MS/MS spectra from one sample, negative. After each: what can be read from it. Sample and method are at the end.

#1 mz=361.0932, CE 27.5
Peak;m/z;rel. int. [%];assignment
1;135.045;100;C8H7O2-
2;179.035;14;C9H7O4-
3;134.038;5;
4;361.094;5;precursor
5;136.049;4;
6;197.046;4;C9H9O5-
7;72.993;2;
8;107.050;2;
9;181.050;2;
Result: Likely formula C18H18O8 ([M-H]-, ion C18H17O8-). Confidence 0.94.

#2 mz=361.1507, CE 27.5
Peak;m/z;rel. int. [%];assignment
1;361.151;100;precursor
2;59.014;53;C2H3O2-
3;199.098;30;C10H15O4-
4;181.087;29;C10H13O3-
5;71.014;24;C3H3O2-
6;107.087;20;C8H11-
7;89.025;19;C3H5O3-
8;161.025;19;C9H5O3-
9;101.025;14;C4H5O3-
10;162.028;14;
Result: Likely formula C16H26O9 ([M-H]-, ion C16H25O9-). Confidence 0.96.

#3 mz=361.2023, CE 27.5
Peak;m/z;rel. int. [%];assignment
1;361.202;100;precursor
2;269.155;67;C18H21O2- loss of C3H8O3
3;213.092;50;C14H13O2-
4;299.165;26;C19H23O3- loss of C2H6O2
5;329.176;10;C20H25O4- loss of CH4O
6;281.155;8;C19H21O2- loss of C2H8O3
7;270.158;7;
8;331.192;7;C20H27O4- loss of CH2O
9;240.116;6;
10;243.103;5;C15H15O3-
Result: Likely formula C21H30O5 ([M-H]-, ion C21H29O5-). Confidence 0.98.

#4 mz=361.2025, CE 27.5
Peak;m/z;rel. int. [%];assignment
1;361.202;100;precursor
2;269.155;46;C18H21O2- loss of C3H8O3
3;213.092;34;C14H13O2-
4;299.165;18;C19H23O3- loss of C2H6O2
5;281.155;6;C19H21O2- loss of C2H8O3
6;270.158;5;
7;240.116;4;
8;329.176;4;C20H25O4- loss of CH4O
9;214.096;2;
10;331.192;2;C20H27O4- loss of CH2O
Result: Likely formula C21H30O5 ([M-H]-, ion C21H29O5-). Confidence 0.98.

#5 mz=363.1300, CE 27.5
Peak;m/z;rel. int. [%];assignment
1;267.072;100;C9H15O9- loss of C6H8O
2;363.130;80;precursor
3;113.061;76;C6H9O2-
4;113.025;60;C5H5O3-
5;249.062;55;C9H13O8-
6;59.014;50;C2H3O2-
7;71.014;46;C3H3O2-
8;85.030;45;C4H5O2-
9;75.009;34;C2H3O3-
10;99.009;22;C4H3O3-
Result: Composition C15H23O10-; not identified further. Confidence 1.00.

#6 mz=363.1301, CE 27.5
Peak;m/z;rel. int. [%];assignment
1;59.014;100;C2H3O2-
2;71.014;51;C3H3O2-
3;113.061;51;C6H9O2-
4;267.072;49;C9H15O9- loss of C6H8O
5;363.130;46;precursor
6;113.025;44;C5H5O3-
7;89.025;41;C3H5O3-
8;85.030;36;C4H5O2-
9;249.062;32;C9H13O8-
10;183.103;29;C10H15O3-
Result: Likely formula C15H24O10 ([M-H]-, ion C15H23O10-). Confidence 0.97.

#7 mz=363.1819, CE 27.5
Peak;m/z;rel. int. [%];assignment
1;363.182;100;precursor
2;219.103;29;C13H15O3-
3;191.108;24;C12H15O2-
4;175.040;23;C10H7O3-
5;160.017;15;
6;193.087;11;C11H13O3-
7;249.113;9;C14H17O4-
8;166.064;7;C9H10O3-•
9;165.056;6;C9H9O3-
10;167.071;5;C9H11O3-
Result: Likely formula C20H28O6 ([M-H]-, ion C20H27O6-). Confidence 0.98.

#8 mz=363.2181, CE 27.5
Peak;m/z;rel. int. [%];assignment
1;363.218;100;precursor
2;271.170;82;C18H23O2- loss of C3H8O3
3;331.192;74;C20H27O4- loss of CH4O
4;301.181;53;C19H25O3- loss of C2H6O2
5;283.170;14;C19H23O2- loss of C2H8O3
6;272.173;11;
7;332.195;9;
8;302.184;9;
9;215.108;7;C14H15O2-
10;299.164;4;
Result: Likely formula C21H32O5 ([M-H]-, ion C21H31O5-). Confidence 0.98.
